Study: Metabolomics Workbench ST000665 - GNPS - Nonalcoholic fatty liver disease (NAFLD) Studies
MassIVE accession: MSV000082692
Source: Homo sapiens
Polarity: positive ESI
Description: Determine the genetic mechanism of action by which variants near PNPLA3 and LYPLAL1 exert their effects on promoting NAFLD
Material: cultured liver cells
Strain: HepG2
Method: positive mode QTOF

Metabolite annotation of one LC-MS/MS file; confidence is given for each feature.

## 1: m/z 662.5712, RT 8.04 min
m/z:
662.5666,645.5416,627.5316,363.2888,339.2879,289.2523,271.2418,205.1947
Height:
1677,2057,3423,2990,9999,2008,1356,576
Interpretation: diacylglycerol; DG 18:1_20:3; C41H72O5; [M+NH4]+. Double-bond positions are not determined.
Peak formulas, by exact mass: 662.5666 = precursor; 627.5316 = C41H71O4+ loss of H2O + NH3; 363.2888 = C23H39O3+; 339.2879 = C21H39O3+; 289.2523 = C20H33O+; 271.2418 = C20H31+; 205.1947 = C15H25+

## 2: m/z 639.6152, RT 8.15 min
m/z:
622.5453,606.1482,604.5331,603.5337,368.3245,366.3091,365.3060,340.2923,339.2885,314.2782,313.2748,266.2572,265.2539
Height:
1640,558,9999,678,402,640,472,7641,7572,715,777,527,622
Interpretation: Not annotated.

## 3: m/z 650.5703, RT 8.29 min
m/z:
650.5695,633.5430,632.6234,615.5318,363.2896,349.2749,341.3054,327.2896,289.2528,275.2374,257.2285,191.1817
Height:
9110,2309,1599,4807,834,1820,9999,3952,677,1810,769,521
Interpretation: diacylglycerol; DG 37:3; C40H72O5; [M+NH4]+.
Peak formulas, by exact mass: 650.5695 = precursor; 633.5430 = C40H73O5+ loss of NH3; 615.5318 = C40H71O4+ loss of H2O + NH3; 363.2896 = C23H39O3+; 349.2749 = C22H37O3+; 341.3054 = C21H41O3+; 327.2896 = C20H39O3+; 289.2528 = C20H33O+; 275.2374 = C19H31O+

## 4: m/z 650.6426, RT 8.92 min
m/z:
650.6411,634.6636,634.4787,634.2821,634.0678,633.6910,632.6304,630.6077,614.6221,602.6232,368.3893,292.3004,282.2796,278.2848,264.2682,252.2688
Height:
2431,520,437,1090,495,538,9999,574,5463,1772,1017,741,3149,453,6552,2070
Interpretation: Cer 18:1;O2/24:0, C42H83NO3, [M+H]+; ceramide by its class-specific fragments.
Peak formulas, by exact mass: 650.6411 = precursor; 614.6221 = C42H80NO+ loss of 2 H2O; 602.6232 = C41H80NO+ loss of CH4O2; 368.3893 = C24H50NO+; 292.3004 = C20H38N+; 282.2796 = C18H36NO+; 278.2848 = C19H36N+; 264.2682 = C18H34N+; 252.2688 = C17H34N+

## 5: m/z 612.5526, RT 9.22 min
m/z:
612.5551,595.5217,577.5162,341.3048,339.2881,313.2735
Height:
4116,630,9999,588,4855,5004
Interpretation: Lipid: DG 16:0_18:1 (C37H70O5, [M+NH4]+).
Peak formulas, by exact mass: 612.5551 = precursor; 577.5162 = C37H69O4+ loss of H2O + NH3; 341.3048 = C21H41O3+; 339.2881 = C21H39O3+; 313.2735 = C19H37O3+

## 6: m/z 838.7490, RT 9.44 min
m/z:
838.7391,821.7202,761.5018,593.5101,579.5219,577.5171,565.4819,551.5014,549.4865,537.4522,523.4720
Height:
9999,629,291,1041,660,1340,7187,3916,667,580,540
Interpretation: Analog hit: TG 49:1 | [M+NH4]+ | delta +1.9793 | +O -CH2. 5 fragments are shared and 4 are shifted. That gives C51H96O7 ([M+NH4]+). The link is tentative.
Peak formulas, by exact mass: 577.5171 = C37H69O4+; 565.4819 = C35H65O5+; 549.4865 = C35H65O4+; 537.4522 = C33H61O5+; 523.4720 = C33H63O4+

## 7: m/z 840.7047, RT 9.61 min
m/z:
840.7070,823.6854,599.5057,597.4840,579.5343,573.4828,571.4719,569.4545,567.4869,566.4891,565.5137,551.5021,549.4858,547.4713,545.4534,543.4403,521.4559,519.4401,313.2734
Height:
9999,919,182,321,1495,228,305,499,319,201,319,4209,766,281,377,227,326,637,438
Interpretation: Ion C53H94NO6+, likely [M+NH4]+ of C53H90O6; structure open. Likely class: Glycerolipids.
Peak formulas, by exact mass: 840.7070 = precursor; 823.6854 = C53H91O6+ loss of NH3; 599.5057 = C39H67O4+; 579.5343 = C37H71O4+; 571.4719 = C37H63O4+; 569.4545 = C37H61O4+; 551.5021 = C35H67O4+; 549.4858 = C35H65O4+; 547.4713 = C35H63O4+; 543.4403 = C35H59O4+; 521.4559 = C33H61O4+; 519.4401 = C33H59O4+; 313.2734 = C19H37O3+

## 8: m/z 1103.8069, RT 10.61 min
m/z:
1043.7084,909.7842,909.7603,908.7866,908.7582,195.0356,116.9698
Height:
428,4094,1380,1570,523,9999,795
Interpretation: Unknown.

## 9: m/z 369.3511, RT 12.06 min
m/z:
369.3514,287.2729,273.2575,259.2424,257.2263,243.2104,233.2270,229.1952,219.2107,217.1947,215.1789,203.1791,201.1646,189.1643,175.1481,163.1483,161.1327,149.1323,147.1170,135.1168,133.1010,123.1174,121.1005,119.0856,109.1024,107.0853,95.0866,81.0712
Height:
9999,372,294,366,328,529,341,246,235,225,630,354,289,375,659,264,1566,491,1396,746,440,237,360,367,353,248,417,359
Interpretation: The ion is C27H45+. Likely class: Steroids and steroid derivatives.
Peak formulas, by exact mass: 369.3514 = precursor; 287.2729 = C21H35+ loss of C6H10; 273.2575 = C20H33+ loss of C7H12; 259.2424 = C19H31+; 257.2263 = C19H29+; 243.2104 = C18H27+; 233.2270 = C17H29+; 229.1952 = C17H25+; 219.2107 = C16H27+; 217.1947 = C16H25+; 215.1789 = C16H23+; 203.1791 = C15H23+; 201.1646 = C15H21+; 189.1643 = C14H21+; 175.1481 = C13H19+; 163.1483 = C12H19+; 161.1327 = C12H17+; 149.1323 = C11H17+; 147.1170 = C11H15+; 135.1168 = C10H15+; 133.1010 = C10H13+; 123.1174 = C9H15+; 121.1005 = C9H13+; 119.0856 = C9H11+; 107.0853 = C8H11+

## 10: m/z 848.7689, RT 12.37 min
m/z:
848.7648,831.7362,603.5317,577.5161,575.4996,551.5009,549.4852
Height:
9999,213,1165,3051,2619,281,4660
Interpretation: Level 3: TG 50:2 | C53H98O6 | [M+NH4]+.
Peak formulas, by exact mass: 848.7648 = precursor; 603.5317 = C39H71O4+; 577.5161 = C37H69O4+; 551.5009 = C35H67O4+; 549.4852 = C35H65O4+

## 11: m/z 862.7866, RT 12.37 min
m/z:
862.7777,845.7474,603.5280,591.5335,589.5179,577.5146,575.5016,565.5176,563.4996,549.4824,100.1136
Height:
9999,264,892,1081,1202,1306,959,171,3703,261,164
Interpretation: [M+NH4]+ of TG 51:2, C54H100O6 (rule-based lipid annotation).
Peak formulas, by exact mass: 862.7777 = precursor; 591.5335 = C38H71O4+; 589.5179 = C38H69O4+; 575.5016 = C37H67O4+; 565.5176 = C36H69O4+

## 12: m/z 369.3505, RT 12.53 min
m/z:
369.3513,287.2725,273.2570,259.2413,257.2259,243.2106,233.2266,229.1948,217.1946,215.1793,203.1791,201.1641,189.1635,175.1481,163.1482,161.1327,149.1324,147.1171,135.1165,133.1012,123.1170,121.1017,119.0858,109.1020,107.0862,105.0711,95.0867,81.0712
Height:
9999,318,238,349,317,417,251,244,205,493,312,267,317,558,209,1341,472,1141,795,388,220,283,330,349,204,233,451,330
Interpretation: The ion is C27H45+. Likely class: Steroids and steroid derivatives.
Peak formulas, by exact mass: 369.3513 = precursor; 287.2725 = C21H35+ loss of C6H10; 273.2570 = C20H33+ loss of C7H12; 259.2413 = C19H31+; 257.2259 = C19H29+; 243.2106 = C18H27+; 233.2266 = C17H29+; 229.1948 = C17H25+; 217.1946 = C16H25+; 215.1793 = C16H23+; 203.1791 = C15H23+; 201.1641 = C15H21+; 189.1635 = C14H21+; 175.1481 = C13H19+; 163.1482 = C12H19+; 161.1327 = C12H17+; 149.1324 = C11H17+; 147.1171 = C11H15+; 135.1165 = C10H15+; 133.1012 = C10H13+; 123.1170 = C9H15+; 121.1017 = C9H13+; 119.0858 = C9H11+; 109.1020 = C8H13+; 107.0862 = C8H11+
